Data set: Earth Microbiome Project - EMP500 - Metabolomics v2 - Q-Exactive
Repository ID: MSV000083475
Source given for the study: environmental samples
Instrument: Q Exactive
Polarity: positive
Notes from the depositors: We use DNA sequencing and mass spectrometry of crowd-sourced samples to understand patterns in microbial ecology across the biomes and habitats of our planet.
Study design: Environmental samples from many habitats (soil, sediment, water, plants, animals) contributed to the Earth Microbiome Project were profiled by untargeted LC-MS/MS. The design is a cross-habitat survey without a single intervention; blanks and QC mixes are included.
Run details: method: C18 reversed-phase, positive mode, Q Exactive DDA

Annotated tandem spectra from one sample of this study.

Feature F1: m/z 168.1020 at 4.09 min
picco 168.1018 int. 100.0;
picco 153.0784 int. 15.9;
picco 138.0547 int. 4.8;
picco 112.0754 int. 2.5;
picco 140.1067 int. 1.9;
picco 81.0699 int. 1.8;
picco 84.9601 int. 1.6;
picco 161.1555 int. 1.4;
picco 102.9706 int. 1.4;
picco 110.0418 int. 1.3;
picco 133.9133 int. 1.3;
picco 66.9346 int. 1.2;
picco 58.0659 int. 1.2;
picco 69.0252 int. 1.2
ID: Likely formula C9H13NO2 ([M+H]+, ion C9H14NO2+).
Peak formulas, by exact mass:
m/z 168.1018 precursor
m/z 153.0784 C8H11NO2+•
m/z 140.1067 C8H14NO+ (CO lost)
m/z 138.0547 C7H8NO2+ (C2H6 lost)
m/z 112.0754 C6H10NO+ (C3H4O lost)
m/z 81.0699 C6H9+ (C3H5NO2 lost)
m/z 58.0659 C3H8N+ (C6H6O2 lost)

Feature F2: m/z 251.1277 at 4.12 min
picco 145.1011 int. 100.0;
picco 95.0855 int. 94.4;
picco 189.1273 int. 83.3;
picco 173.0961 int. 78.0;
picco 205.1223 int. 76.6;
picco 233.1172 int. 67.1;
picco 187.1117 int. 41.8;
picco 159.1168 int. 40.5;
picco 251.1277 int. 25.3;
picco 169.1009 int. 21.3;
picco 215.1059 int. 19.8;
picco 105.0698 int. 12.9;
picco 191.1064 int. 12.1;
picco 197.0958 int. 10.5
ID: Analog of parthenolide (C=C1C(=O)OC2C1CCC(C)=CCCC1(C)OC21); mass difference +1.9793, +O -CH2. 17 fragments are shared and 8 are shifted. That gives C14H18O4 ([M+H]+). The scaffold is a hypothesis.
Peak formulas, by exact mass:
m/z 251.1277 precursor
m/z 233.1172 C14H17O3+ (H2O lost)
m/z 215.1059 C14H15O2+ (2 H2O lost)
m/z 205.1223 C13H17O2+ (CH2O2 lost)
m/z 197.0958 C14H13O+ (3 H2O lost)
m/z 191.1064 C12H15O2+ (C2H4O2 lost)
m/z 189.1273 C13H17O+ (CH2O3 lost)
m/z 187.1117 C13H15O+ (CH2O2 + H2O lost)
m/z 173.0961 C12H13O+ (C2H6O3 lost)
m/z 159.1168 C12H15+ (C2H4O4 lost)
m/z 145.1011 C11H13+ (C3H6O4 lost)
m/z 105.0698 C8H9+ (C6H10O4 lost)
m/z 95.0855 C7H11+ (C7H8O4 lost)

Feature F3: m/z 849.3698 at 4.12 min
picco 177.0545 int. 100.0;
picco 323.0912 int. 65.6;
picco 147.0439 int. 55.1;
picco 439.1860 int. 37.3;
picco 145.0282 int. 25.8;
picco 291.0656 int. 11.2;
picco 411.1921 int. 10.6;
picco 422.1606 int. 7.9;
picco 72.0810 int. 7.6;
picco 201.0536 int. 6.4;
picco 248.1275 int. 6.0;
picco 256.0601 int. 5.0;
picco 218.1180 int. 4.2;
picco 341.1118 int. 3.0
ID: Unassigned.

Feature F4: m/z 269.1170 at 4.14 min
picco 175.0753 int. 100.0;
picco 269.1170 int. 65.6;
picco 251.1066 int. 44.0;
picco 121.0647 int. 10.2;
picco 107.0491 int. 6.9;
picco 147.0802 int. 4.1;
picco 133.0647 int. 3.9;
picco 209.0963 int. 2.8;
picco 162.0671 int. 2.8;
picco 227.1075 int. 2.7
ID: Composition C17H17O3+; not identified further.
Peak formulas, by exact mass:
m/z 269.1170 precursor
m/z 251.1066 C17H15O2+ (H2O lost)
m/z 175.0753 C11H11O2+ (C6H6O lost)
m/z 147.0802 C10H11O+ (C7H6O2 lost)
m/z 121.0647 C8H9O+ (C9H8O2 lost)
m/z 107.0491 C7H7O+ (C10H10O2 lost)

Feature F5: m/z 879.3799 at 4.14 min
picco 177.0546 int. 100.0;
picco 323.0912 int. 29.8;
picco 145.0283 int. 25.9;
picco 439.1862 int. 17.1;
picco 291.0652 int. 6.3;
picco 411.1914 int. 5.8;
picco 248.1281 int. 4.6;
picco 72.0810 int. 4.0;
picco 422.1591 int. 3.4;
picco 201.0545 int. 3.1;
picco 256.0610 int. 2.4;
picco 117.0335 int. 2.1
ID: Unassigned.

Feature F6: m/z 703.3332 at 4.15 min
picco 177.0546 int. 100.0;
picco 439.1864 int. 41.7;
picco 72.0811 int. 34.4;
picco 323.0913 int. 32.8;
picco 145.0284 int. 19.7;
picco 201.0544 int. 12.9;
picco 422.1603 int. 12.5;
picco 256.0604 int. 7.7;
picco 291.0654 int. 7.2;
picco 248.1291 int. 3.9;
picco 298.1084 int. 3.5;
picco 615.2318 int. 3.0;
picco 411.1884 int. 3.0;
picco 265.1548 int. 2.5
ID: Likely formula C38H46N4O9 ([M+H]+, ion C38H47N4O9+).
Peak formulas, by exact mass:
m/z 439.1864 C24H27N2O6+
m/z 422.1603 C24H24NO6+
m/z 323.0913 C19H15O5+
m/z 256.0604 C14H10NO4+
m/z 201.0544 C12H9O3+
m/z 177.0546 C10H9O3+
m/z 145.0284 C9H5O2+
m/z 72.0811 C4H10N+

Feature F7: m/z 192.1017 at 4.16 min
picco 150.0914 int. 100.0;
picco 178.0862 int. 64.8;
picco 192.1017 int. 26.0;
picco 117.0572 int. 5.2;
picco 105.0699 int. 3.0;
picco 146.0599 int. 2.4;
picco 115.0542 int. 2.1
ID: Composition C11H14NO2+; not identified further. Likely class: Pyridines and derivatives.
Peak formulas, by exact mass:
m/z 192.1017 precursor
m/z 178.0862 C10H12NO2+ (CH2 lost)
m/z 150.0914 C9H12NO+ (C2H2O lost)

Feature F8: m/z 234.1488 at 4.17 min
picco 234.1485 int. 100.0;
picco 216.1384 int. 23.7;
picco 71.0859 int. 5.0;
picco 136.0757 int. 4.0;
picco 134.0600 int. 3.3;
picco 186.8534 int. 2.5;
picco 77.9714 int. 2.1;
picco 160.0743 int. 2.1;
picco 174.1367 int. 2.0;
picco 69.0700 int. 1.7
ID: Composition C14H20NO2+; not identified further.
Peak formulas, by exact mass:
m/z 234.1485 precursor
m/z 216.1384 C14H18NO+ (H2O lost)
m/z 136.0757 C8H10NO+ (C6H10O lost)
m/z 134.0600 C8H8NO+ (C6H12O lost)
m/z 71.0859 C5H11+ (C9H9NO2 lost)
m/z 69.0700 C5H9+ (C9H11NO2 lost)

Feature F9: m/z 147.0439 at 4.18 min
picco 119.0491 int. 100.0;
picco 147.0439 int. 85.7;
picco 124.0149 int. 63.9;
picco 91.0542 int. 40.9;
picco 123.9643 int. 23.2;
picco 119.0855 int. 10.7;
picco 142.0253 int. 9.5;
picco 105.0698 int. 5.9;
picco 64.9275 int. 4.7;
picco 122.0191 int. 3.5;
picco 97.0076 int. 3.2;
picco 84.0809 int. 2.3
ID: Composition C9H7O2+; not identified further.
Peak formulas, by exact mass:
m/z 147.0439 precursor
m/z 119.0491 C8H7O+ (CO lost)
m/z 91.0542 C7H7+ (C2O2 lost)

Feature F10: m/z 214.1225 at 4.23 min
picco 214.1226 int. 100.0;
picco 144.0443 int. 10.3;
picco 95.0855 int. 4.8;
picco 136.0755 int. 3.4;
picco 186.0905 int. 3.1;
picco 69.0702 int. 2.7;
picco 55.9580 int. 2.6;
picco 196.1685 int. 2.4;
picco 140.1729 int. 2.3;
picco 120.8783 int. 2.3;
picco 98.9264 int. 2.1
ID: Composition C14H16NO+; not identified further.
Ranked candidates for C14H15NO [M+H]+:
1-(1H-indol-3-yl)-3-methyl-2-methylidenebutan-1-one, C=C(C(=O)c1c[nH]c2ccccc12)C(C)C 15%
something else 85%
Peak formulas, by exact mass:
m/z 214.1226 precursor
m/z 186.0905 C12H12NO+ (C2H4 lost)
m/z 144.0443 C9H6NO+ (C5H10 lost)
m/z 136.0755 C8H10NO+ (C6H6 lost)
m/z 95.0855 C7H11+ (C7H5NO lost)
m/z 69.0702 C5H9+ (C9H7NO lost)

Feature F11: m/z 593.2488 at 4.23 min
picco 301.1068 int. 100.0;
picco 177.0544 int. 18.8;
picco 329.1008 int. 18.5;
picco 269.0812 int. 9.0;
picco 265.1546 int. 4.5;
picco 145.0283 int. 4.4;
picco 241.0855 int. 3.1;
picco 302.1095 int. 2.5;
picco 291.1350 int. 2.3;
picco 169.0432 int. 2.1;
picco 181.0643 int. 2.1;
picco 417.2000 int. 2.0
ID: Likely formula C32H36N2O9 ([M+H]+, ion C32H37N2O9+).
Ranked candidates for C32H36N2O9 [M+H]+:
COc1cc(C=CC(=O)NCCCCNC(=O)C(=Cc2ccc(O)c(OC)c2)c2cc(OC)c(O)c(OC)c2)ccc1O (in silico) 20%
something else 80%
Peak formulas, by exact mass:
m/z 329.1008 C18H17O6+
m/z 301.1068 C17H17O5+
m/z 269.0812 C16H13O4+
m/z 265.1546 C14H21N2O3+
m/z 177.0544 C10H9O3+
m/z 145.0283 C9H5O2+

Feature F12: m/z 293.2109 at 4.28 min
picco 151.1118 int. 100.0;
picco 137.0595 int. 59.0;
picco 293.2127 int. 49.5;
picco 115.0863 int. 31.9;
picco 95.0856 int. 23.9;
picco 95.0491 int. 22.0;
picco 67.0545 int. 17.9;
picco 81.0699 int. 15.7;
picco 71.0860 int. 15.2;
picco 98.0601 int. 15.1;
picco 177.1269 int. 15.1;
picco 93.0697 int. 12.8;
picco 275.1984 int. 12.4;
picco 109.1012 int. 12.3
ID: Composition C18H29O3+; not identified further.
Peak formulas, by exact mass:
m/z 293.2127 precursor
m/z 177.1269 C12H17O+ (C6H12O2 lost)
m/z 151.1118 C10H15O+ (C8H14O2 lost)
m/z 137.0595 C8H9O2+ (C10H20O lost)
m/z 109.1012 C8H13+ (C10H16O3 lost)
m/z 95.0856 C7H11+ (C11H18O3 lost)
m/z 95.0491 C6H7O+ (C12H22O2 lost)
m/z 93.0697 C7H9+
m/z 81.0699 C6H9+
m/z 71.0860 C5H11+
m/z 67.0545 C5H7+
